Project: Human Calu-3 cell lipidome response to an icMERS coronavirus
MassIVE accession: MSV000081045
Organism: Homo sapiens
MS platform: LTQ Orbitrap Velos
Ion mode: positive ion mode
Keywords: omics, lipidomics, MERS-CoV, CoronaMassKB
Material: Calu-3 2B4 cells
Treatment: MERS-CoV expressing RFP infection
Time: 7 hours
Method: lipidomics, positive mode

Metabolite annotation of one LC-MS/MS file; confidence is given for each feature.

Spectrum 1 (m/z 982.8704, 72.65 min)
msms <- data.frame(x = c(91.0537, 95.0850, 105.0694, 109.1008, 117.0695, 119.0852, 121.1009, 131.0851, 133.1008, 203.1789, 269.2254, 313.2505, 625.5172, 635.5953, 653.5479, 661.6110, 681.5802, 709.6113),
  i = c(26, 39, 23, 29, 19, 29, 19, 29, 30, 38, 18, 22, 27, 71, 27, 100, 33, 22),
  label = c("C7H7+", "C7H11+", "C8H9+", "C8H13+", "C9H9+", "C9H11+", "C9H13+", "C10H11+", "C10H13+", "C15H23+", "C20H29+", "C22H33O+", "C41H69O4+", "C41H79O4+", "C43H73O4+", "C43H81O4+", "C45H77O4+", "C47H81O4+"))
Best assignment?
Level 3: TG 60:5 | C63H112O6 | [M+NH4]+.

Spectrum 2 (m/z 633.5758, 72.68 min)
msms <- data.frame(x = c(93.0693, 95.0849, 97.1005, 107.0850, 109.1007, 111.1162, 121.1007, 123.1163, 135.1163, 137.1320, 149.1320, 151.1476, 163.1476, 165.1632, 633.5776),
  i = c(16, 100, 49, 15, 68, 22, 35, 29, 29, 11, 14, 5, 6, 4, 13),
  label = c("C7H9+", "C7H11+", "C7H13+", "C8H11+", "C8H13+", "C8H15+", "C9H13+", "C9H15+", "C10H15+", "C10H17+", "C11H17+", "C11H19+", "C12H19+", "C12H21+", "precursor"))
What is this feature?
Tentative composition C41H77O4+.

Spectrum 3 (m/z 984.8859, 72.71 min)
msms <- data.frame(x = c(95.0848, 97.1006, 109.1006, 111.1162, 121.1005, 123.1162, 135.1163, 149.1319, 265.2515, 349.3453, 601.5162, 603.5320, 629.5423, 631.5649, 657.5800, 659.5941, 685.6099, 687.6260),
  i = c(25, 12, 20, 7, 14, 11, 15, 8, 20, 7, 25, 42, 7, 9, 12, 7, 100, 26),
  label = c("C7H11+", "C7H13+", "C8H13+", "C8H15+", "C9H13+", "C9H15+", "C10H15+", "C11H17+", "C18H33O+", "C24H45O+", "C39H69O4+", "C39H71O4+", NA, "C41H75O4+", "C43H77O4+", "C43H79O4+", "C45H81O4+", "C45H83O4+"))
Identity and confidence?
triacylglycerol; TG 60:4; C63H114O6; [M+NH4]+. Sum composition; the individual chains are not resolved.

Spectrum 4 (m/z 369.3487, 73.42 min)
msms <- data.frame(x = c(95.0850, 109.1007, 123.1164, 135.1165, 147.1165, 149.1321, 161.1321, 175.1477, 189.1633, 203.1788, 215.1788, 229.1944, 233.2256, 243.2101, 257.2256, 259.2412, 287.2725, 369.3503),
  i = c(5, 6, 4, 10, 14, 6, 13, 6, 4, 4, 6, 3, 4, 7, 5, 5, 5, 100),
  label = c("C7H11+", "C8H13+", "C9H15+", "C10H15+", "C11H15+", "C11H17+", "C12H17+", "C13H19+", "C14H21+", "C15H23+", "C16H23+", "C17H25+", "C17H29+", "C18H27+", "C19H29+", "C19H31+", "C21H35+ (loss of C6H10)", "precursor"))
Which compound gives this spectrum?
Composition C27H45+; not identified further.

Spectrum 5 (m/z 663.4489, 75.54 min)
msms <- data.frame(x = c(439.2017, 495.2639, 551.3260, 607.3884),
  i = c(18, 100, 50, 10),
  label = c("C26H32O4P+", "C30H40O4P+", "C34H48O4P+", "C38H56O4P+ (loss of C4H8)"))
Identity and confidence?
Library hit: Tris(2,4-di-tert-butylphenyl)phosphate; C42H63O4P; [M+H]+; CC(C)(C)c1ccc(OP(=O)(Oc2ccc(C(C)(C)C)cc2C(C)(C)C)Oc2ccc(C(C)(C)C)cc2C(C)(C)C)c(C(C)(C)C)c1. Class: Organic phosphoric acids and derivatives.

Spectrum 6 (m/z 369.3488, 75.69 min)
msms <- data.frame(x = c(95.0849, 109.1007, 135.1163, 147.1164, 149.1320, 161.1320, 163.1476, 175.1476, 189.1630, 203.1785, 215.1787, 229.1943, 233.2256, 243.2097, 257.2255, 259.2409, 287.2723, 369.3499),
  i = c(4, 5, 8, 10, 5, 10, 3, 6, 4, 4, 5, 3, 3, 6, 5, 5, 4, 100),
  label = c("C7H11+", "C8H13+", "C10H15+", "C11H15+", "C11H17+", "C12H17+", "C12H19+", "C13H19+", "C14H21+", "C15H23+", "C16H23+", "C17H25+", "C17H29+", "C18H27+", "C19H29+", "C19H31+", "C21H35+ (loss of C6H10)", "precursor"))
Best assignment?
Composition C27H45+; not identified further. Class: Steroids and steroid derivatives.

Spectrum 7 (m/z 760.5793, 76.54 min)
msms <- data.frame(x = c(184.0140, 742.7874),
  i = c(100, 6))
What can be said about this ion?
Composition C42H83NO8P+; not identified further. Class: Glycerophospholipids.

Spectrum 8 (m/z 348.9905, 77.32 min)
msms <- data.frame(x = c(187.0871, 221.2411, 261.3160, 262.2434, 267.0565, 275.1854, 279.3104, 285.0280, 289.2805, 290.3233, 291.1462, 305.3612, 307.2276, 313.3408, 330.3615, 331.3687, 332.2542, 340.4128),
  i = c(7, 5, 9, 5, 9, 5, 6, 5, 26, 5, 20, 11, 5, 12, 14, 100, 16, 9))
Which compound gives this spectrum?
No annotation.
